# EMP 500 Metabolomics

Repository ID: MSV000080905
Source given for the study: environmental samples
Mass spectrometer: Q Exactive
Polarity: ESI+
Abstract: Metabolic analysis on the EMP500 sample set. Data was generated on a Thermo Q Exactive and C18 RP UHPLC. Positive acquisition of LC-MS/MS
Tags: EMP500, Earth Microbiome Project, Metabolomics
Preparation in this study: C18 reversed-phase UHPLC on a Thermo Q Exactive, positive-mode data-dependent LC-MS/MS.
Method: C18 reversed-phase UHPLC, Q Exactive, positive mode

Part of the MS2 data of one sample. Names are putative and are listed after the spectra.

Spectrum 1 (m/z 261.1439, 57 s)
1) 69.0701,3
2) 84.0445,28 (C4H6NO+)
3) 86.0965,100 (C5H12N+)
4) 102.0550,2 (C4H8NO2+)
5) 123.0552,4
6) 123.0790,4
7) 130.0499,13 (C5H8NO3+)
8) 132.1019,57 (C6H14NO2+)
9) 133.1052,2
10) 143.1178,3
11) 170.1176,4 (C9H16NO2+)
12) 189.1233,3
13) 198.1125,15 (C10H16NO3+)
14) 244.1178,10 (C11H18NO5+)
Spectrum 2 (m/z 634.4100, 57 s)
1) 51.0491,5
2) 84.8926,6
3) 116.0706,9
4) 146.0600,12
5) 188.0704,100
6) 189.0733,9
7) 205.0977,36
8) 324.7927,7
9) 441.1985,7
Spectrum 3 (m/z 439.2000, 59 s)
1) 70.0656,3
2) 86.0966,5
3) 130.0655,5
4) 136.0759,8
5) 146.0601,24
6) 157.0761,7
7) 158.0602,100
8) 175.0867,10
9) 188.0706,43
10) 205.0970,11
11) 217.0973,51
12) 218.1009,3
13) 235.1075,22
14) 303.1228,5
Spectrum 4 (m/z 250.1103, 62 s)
1) 56.0500,24 (C3H6N+)
2) 57.0703,10 (C4H9+)
3) 74.0239,20 (C2H4NO2+)
4) 75.0266,10 (C3H7S+)
5) 101.0596,10 (C5H9O2+)
6) 136.0733,63
7) 137.0770,8
8) 138.0525,8
9) 140.1070,21 (C8H14NO+)
10) 146.0600,9 (C9H8NO+)
11) 161.0487,10
12) 166.0533,51 (C5H12NO3S+)
13) 186.1126,100 (C9H16NO3+)
14) 250.1087,15 (C10H20NO4S+ (precursor))
Spectrum 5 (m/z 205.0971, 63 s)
1) 118.0651,8 (C8H8N+)
2) 132.0808,5 (C9H10N+)
3) 144.0808,12 (C10H10N+)
4) 146.0601,75 (C9H8NO+)
5) 147.0635,3
6) 159.0917,9 (C10H11N2+)
7) 170.0601,4 (C11H8NO+)
8) 188.0706,100 (C11H10NO2+)
9) 189.0740,5
Spectrum 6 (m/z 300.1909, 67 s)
1) 70.0654,100 (C4H8N+)
2) 72.0810,5 (C4H10N+)
3) 86.0966,16 (C5H12N+)
4) 116.0707,7 (C5H10NO2+)
5) 126.0913,3
6) 128.0706,4
7) 132.1019,5 (C6H14NO2+)
8) 136.0618,4
9) 141.1023,42 (C7H13N2O+)
10) 169.0972,34 (C8H13N2O2+)
11) 183.1488,3 (C10H19N2O+)
12) 229.1548,88 (C11H21N2O3+)
13) 230.1587,4
14) 300.1912,15 (C14H26N3O4+ (precursor))
Spectrum 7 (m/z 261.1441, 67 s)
1) 84.0445,34 (C4H6NO+)
2) 86.0965,100 (C5H12N+)
3) 130.0499,15 (C5H8NO3+)
4) 132.0813,4
5) 132.1019,68 (C6H14NO2+)
6) 142.0500,4 (C6H8NO3+)
7) 144.0808,11
8) 159.0917,10
9) 170.0600,4
10) 198.1124,15 (C10H16NO3+)
11) 203.0812,4
12) 244.1177,15 (C11H18NO5+)
13) 245.0920,13
14) 261.1445,14 (C11H21N2O5+ (precursor))
Spectrum 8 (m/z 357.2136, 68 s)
1) 70.0654,100 (C4H8N+)
2) 83.0605,17 (C4H7N2+)
3) 84.0445,15 (C4H6NO+)
4) 86.0965,93 (C5H12N+)
5) 116.0706,32 (C5H10NO2+)
6) 132.1019,76 (C6H14NO2+)
7) 180.1132,31 (C9H14N3O+)
8) 181.0972,67 (C9H13N2O2+)
9) 187.1082,23 (C8H15N2O3+)
10) 208.1082,36 (C10H14N3O2+)
11) 209.0922,59 (C10H13N2O3+)
12) 215.1393,12 (C10H19N2O3+)
13) 229.1546,16 (C11H21N2O3+)
14) 339.2029,48 (C16H27N4O4+)
Spectrum 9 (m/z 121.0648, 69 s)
1) 56.0499,3
2) 56.9652,5
3) 74.0603,4
4) 79.0544,2 (C6H7+)
5) 84.9598,10
6) 91.0543,24 (C7H7+)
7) 93.0699,45 (C7H9+)
8) 95.0492,15 (C6H7O+)
9) 97.0076,10
10) 102.9702,2
11) 103.0542,33 (C8H7+)
12) 105.0447,3
13) 105.0699,20
14) 121.0649,100 (C8H9O+ (precursor))
Spectrum 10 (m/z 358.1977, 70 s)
1) 70.0654,88 (C4H8N+)
2) 84.0445,13 (C4H6NO+)
3) 86.0965,100 (C5H12N+)
4) 102.0550,7 (C4H8NO2+)
5) 116.0706,39 (C5H10NO2+)
6) 132.1019,61 (C6H14NO2+)
7) 180.1134,9 (C9H14N3O+)
8) 181.0972,58 (C9H13N2O2+)
9) 208.1082,11 (C10H14N3O2+)
10) 209.0922,46 (C10H13N2O3+)
11) 215.1389,14 (C10H19N2O3+)
12) 229.1546,14 (C11H21N2O3+)
13) 243.1340,10 (C11H19N2O4+)
14) 339.2022,12
Spectrum 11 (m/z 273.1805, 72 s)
1) 70.0654,7 (C4H8N+)
2) 72.0810,6 (C4H10N+)
3) 86.0965,23 (C5H12N+)
4) 88.0395,4
5) 116.0709,4
6) 124.0758,12 (C7H10NO+)
7) 130.0864,4 (C6H12NO2+)
8) 142.0864,15 (C7H12NO2+)
9) 144.1019,9 (C7H14NO2+)
10) 160.0969,100 (C7H14NO3+)
11) 170.0808,5 (C8H12NO3+)
12) 197.1649,4
13) 255.1698,6 (C13H23N2O3+)
14) 273.1805,11 (C13H25N2O4+ (precursor))
Spectrum 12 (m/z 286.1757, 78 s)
1) 70.0655,82 (C4H8N+)
2) 72.0810,4 (C4H10N+)
3) 84.0446,6 (C4H6NO+)
4) 86.0965,16 (C5H12N+)
5) 87.0441,13
6) 116.0705,7 (C5H10NO2+)
7) 126.0915,5
8) 127.0867,100 (C6H11N2O+)
9) 128.0710,3
10) 155.0816,56 (C7H11N2O2+)
11) 173.0920,5 (C7H13N2O3+)
12) 222.1240,3
13) 229.1547,21 (C11H21N2O3+)
14) 286.1766,11 (C13H24N3O4+ (precursor))

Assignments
1 (261.1439): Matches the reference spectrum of gamma-Glutamylleucine. Formula C11H20N2O5, ion [M+H]+, structure CC(C)CC(NC(=O)CCC(N)C(=O)O)C(=O)O. No standard was run, so an isomer is possible. Compound class: Carboxylic acids and derivatives.
2 (634.4100): Unknown.
3 (439.2000): Unknown.
4 (250.1103): C10H20NO4S+; most likely C10H19NO4S as [M+H]+. No structure assigned. Likely class: Carboxylic acids and derivatives.
Candidates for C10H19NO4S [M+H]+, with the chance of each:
- 0.12 CCCCC(=O)NC(CCS(C)=O)C(=O)O (in silico)
- 0.88 other
5 (205.0971): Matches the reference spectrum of Tryptophan. Formula C11H12N2O2, ion [M+H]+, structure NC(Cc1c[nH]c2ccccc12)C(=O)O. The isomer O=C(O)CNCc1c[nH]c2ccccc12 fits about as well. Class: Organoheterocyclic compounds > Indoles and derivatives.
6 (300.1909): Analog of diprotin A (CCC(C)C(N)C(=O)N1CCCC1C(=O)NC(C(=O)O)C(C)CC); mass difference -42.0470, -C3H6. 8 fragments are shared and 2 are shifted. Formula C14H25N3O4, [M+H]+.
7 (261.1441): Putatively gamma-Glutamylleucine (C11H20N2O5, [M+H]+): CC(C)CC(NC(=O)CCC(N)C(=O)O)C(=O)O Isomers are not excluded. Class: Carboxylic acids and derivatives.
8 (357.2136): C16H29N4O5+; most likely C16H28N4O5 as [M+H]+. No structure assigned.
9 (121.0648): Ion formula C8H9O+; adduct and structure open.
10 (358.1977): C16H28N3O6+; most likely C16H27N3O6 as [M+H]+. No structure assigned. Likely class: Carboxylic acids and derivatives.
Candidates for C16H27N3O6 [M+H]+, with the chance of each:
- 0.12 Pro-Glu-Ile, CCC(C)C(NC(=O)C(CCC(=O)O)NC(=O)C1CCCN1)C(=O)O
- 0.03 Glu-Ile-Pro, CCC(C)C(NC(=O)C(N)CCC(=O)O)C(=O)N1CCCC1C(=O)O
- 0.85 other
11 (273.1805): C13H25N2O4+; most likely C13H24N2O4 as [M+H]+. No structure assigned. Likely class: Carboxylic acids and derivatives.
Candidates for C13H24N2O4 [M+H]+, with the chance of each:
- 0.14 CC(C)CC(N)C(=O)N1CCCC1C(O)CC(=O)O (in silico)
- 0.05 CCC(C)C(N)C(=O)N1CCCC1C(O)CC(=O)O (in silico)
- 0.81 other
12 (286.1757): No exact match. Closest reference: diprotin A, CCC(C)C(N)C(=O)N1CCCC1C(=O)NC(C(=O)O)C(C)CC ([M+H]+ 342.2387), shifted by -56.0626 (-C4H8). (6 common, 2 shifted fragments) So [M+H]+ of C13H23N3O4. The link is tentative.
